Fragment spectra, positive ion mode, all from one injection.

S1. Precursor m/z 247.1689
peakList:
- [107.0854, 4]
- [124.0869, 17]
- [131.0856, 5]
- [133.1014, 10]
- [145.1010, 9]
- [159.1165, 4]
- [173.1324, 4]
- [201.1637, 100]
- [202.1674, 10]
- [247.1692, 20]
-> The ion is C16H23O2+. RT = 429 s.
Annotated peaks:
  131.0856 = C10H11+
  133.1014 = C10H13+
  145.1010 = C11H13+
  201.1637 = C15H21+ (CH2O2 lost)
  247.1692 = C16H23O2+ (precursor)

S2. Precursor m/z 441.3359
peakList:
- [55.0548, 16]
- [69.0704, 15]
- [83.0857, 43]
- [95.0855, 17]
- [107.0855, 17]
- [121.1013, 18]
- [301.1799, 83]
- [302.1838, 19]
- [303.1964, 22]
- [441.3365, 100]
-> The ion is C29H45O3+. RT = 427 s.
Annotated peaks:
  55.0548 = C4H7+
  69.0704 = C5H9+
  83.0857 = C6H11+
  95.0855 = C7H11+
  107.0855 = C8H11+
  121.1013 = C9H13+
  301.1799 = C19H25O3+
  303.1964 = C19H27O3+
  441.3365 = C29H45O3+ (precursor)

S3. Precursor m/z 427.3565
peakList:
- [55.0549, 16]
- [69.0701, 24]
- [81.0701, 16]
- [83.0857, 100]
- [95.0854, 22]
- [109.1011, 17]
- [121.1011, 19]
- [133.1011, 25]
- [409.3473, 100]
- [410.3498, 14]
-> The ion is C29H47O2+. Class: Steroids and steroid derivatives. RT = 439 s.
Annotated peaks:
  55.0549 = C4H7+
  69.0701 = C5H9+
  81.0701 = C6H9+
  83.0857 = C6H11+
  95.0854 = C7H11+
  109.1011 = C8H13+
  121.1011 = C9H13+
  133.1011 = C10H13+
  409.3473 = C29H45O+ (H2O lost)

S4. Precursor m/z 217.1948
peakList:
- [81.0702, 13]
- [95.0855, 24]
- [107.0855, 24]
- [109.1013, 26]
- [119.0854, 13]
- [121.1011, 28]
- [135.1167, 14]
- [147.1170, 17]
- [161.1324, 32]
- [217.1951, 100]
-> The ion is C16H25+. RT = 430 s.
Annotated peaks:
  81.0702 = C6H9+
  95.0855 = C7H11+
  107.0855 = C8H11+
  109.1013 = C8H13+
  119.0854 = C9H11+ (C7H14 lost)
  121.1011 = C9H13+ (C7H12 lost)
  135.1167 = C10H15+ (C6H10 lost)
  147.1170 = C11H15+ (C5H10 lost)
  161.1324 = C12H17+ (C4H8 lost)
  217.1951 = C16H25+ (precursor)

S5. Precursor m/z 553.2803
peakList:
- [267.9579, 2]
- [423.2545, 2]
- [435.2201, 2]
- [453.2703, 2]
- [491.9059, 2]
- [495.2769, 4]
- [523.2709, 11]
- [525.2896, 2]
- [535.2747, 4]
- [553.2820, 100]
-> No annotation. RT = 400 s

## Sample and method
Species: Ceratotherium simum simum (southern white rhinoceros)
Mass spectrometer: Q Exactive
Study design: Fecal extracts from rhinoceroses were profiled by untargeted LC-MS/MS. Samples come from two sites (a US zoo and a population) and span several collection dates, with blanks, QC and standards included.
Sample: health: healthy; sex: female; extract: methanol-water (1:1); material: feces; method: C18 reverse phase, positive ESI, Q Exactive
Title: SD Zoo - Rhino fecal samples 2019
